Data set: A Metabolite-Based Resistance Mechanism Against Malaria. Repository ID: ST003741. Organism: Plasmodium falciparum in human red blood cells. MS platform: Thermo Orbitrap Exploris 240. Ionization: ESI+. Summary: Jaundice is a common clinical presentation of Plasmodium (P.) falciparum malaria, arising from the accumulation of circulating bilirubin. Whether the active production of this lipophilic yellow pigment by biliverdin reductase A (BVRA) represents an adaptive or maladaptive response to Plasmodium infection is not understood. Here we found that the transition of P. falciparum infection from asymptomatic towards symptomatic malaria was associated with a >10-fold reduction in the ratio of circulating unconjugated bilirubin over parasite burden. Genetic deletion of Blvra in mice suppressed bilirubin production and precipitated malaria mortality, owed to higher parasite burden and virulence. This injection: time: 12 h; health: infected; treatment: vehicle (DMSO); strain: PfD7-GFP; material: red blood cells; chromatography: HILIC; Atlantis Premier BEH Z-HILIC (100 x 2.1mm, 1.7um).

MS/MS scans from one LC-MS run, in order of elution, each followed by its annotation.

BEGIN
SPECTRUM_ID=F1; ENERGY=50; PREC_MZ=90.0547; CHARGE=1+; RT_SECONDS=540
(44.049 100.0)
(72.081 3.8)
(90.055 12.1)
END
The ion is C3H8NO2+. Class: Carboxylic acids and derivatives. Possibly formed in the source. Estimated probability 1.00.
Peak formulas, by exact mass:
  90.055 C3H8NO2+ (precursor)
  44.049 C2H6N+ (loss of CH2O2)

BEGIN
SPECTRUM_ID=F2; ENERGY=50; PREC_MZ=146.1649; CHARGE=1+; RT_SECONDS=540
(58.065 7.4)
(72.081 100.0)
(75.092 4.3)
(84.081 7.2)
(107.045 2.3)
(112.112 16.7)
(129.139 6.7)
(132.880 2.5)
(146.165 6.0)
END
Putatively spermidine (C7H19N3, [M+H]+): NCCCCNCCCN. (Organonitrogen compounds).
Peak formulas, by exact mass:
  146.165 C7H20N3+ (precursor)
  129.139 C7H17N2+ (loss of NH3)
  75.092 C3H11N2+ (loss of C4H9N)
  72.081 C4H10N+ (loss of C3H10N2)
  58.065 C3H8N+ (loss of C4H12N2)

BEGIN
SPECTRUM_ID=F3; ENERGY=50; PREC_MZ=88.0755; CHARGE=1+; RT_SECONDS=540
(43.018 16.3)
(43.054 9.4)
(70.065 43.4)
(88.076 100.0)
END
Ion C4H10NO+, likely [M+H]+ of C4H9NO; structure open. Estimated probability 0.93.
Candidates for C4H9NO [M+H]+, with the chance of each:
  3-aminobutan-2-one, CC(=O)C(C)N (0.19)
  not listed (0.81)
Peak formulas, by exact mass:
  88.076 C4H10NO+ (precursor)
  70.065 C4H8N+ (loss of H2O)
  43.054 C3H7+ (loss of CH3NO)
  43.018 C2H3O+ (loss of C2H7N)

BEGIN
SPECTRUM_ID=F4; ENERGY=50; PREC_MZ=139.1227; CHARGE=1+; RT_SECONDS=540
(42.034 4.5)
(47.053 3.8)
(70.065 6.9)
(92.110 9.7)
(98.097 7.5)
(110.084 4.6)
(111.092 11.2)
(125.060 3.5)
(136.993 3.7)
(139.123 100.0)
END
The ion is C8H15N2+. Estimated probability 1.00.
Peak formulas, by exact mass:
  139.123 C8H15N2+ (precursor)
  111.092 C6H11N2+ (loss of C2H4)
  98.097 C6H12N+ (loss of C2H3N)
  70.065 C4H8N+ (loss of C4H7N)
  42.034 C2H4N+ (loss of C6H11N)

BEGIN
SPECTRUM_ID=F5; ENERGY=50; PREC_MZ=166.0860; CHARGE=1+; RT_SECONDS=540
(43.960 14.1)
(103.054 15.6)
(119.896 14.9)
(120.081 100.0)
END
Ion C9H12NO2+, likely [M+H]+ of C9H11NO2; structure open. Estimated probability 0.94.
Candidates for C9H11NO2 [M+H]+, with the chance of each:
  Phenylalanine, NC(Cc1ccccc1)C(=O)O (0.37)
  not listed (0.63)
Peak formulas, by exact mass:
  120.081 C8H10N+ (loss of CH2O2)
  103.054 C8H7+ (loss of CH5NO2)

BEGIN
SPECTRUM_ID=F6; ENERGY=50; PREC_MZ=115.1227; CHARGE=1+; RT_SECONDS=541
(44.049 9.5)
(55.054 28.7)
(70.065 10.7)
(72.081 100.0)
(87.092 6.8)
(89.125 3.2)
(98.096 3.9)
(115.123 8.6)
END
Ion C6H15N2+, likely [M+H]+ of C6H14N2; structure open. Estimated probability 0.74.
Candidates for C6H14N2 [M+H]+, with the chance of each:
  2,4,5-trimethylimidazolidine, CC1NC(C)C(C)N1 (0.05)
  2-methyl-1,3-diazepane, CC1NCCCCN1 (0.04)
  N'-ethenylbutane-1,4-diamine, C=CNCCCCN (0.04)
  2-(aziridin-1-yl)-2-methylpropan-1-amine, CC(C)(CN)N1CC1 (0.03)
  not listed (0.84)
Peak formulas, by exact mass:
  115.123 C6H15N2+ (precursor)
  87.092 C4H11N2+ (loss of C2H4)
  72.081 C4H10N+ (loss of C2H5N)
  70.065 C4H8N+ (loss of C2H7N)
  55.054 C4H7+ (loss of C2H8N2)
  44.049 C2H6N+ (loss of C4H9N)

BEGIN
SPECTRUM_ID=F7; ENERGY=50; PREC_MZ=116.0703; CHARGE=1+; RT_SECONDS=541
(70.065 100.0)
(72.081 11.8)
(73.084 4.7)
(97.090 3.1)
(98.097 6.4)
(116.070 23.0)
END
The ion is C5H10NO2+. Possibly formed in the source. Estimated probability 1.00.
Peak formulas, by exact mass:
  116.070 C5H10NO2+ (precursor)
  72.081 C4H10N+ (loss of CO2)
  70.065 C4H8N+ (loss of CH2O2)

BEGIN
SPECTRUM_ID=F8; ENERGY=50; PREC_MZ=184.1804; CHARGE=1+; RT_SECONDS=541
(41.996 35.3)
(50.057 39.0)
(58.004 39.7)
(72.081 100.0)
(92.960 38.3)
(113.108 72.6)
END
The ion is C10H22N3+. Estimated probability 0.98.
Peak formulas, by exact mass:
  113.108 C6H13N2+ (loss of C4H9N)
  72.081 C4H10N+

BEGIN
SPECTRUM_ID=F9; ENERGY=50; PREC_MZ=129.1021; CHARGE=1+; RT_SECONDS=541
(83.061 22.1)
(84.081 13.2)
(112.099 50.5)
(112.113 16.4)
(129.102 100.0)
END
The ion is C6H13N2O+. Estimated probability 1.00.
Candidates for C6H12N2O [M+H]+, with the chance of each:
  1-oxido-4-aza-1-azoniabicyclo[2.2.2]octane, [O-][N+]12CCN(CC1)CC2 (0.22)
  6-hydroxy-1,6-diazabicyclo[3.2.1]octane, ON1CN2CCCC1C2 (0.04)
  not listed (0.74)
Peak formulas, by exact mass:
  129.102 C6H13N2O+ (precursor)
  84.081 C5H10N+ (loss of CH3NO)
  83.061 C4H7N2+ (loss of C2H6O)

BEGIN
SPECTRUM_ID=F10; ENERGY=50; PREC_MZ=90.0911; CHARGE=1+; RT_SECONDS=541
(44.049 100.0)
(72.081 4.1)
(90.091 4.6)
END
Ion C4H12NO+, likely [M+H]+ of C4H11NO; structure open. Class: Organonitrogen compounds. Estimated probability 0.99.
Candidates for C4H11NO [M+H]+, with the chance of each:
  Dimethylethanolamine, CN(C)CCO (0.40)
  2-(ethylamino)ethanol, CCNCCO (0.12)
  3-(methylamino)propan-1-ol, CNCCCO (0.04)
  not listed (0.44)
Peak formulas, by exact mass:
  90.091 C4H12NO+ (precursor)
  72.081 C4H10N+ (loss of H2O)
  44.049 C2H6N+ (loss of C2H6O)

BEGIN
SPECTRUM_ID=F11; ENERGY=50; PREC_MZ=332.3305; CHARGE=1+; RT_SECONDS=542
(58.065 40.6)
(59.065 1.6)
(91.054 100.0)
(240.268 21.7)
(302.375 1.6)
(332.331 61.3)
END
The ion is C23H42N+. Class: Benzene and substituted derivatives. Estimated probability 1.00.
Peak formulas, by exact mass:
  332.331 C23H42N+ (precursor)
  240.268 C16H34N+ (loss of C7H8)
  91.054 C7H7+
  58.065 C3H8N+

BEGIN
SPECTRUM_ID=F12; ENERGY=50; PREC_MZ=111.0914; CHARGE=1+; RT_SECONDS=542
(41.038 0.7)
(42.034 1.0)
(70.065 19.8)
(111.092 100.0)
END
The ion is C6H11N2+. Estimated probability 0.99.
Peak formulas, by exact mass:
  111.092 C6H11N2+ (precursor)
  70.065 C4H8N+ (loss of C2H3N)
  42.034 C2H4N+ (loss of C4H7N)
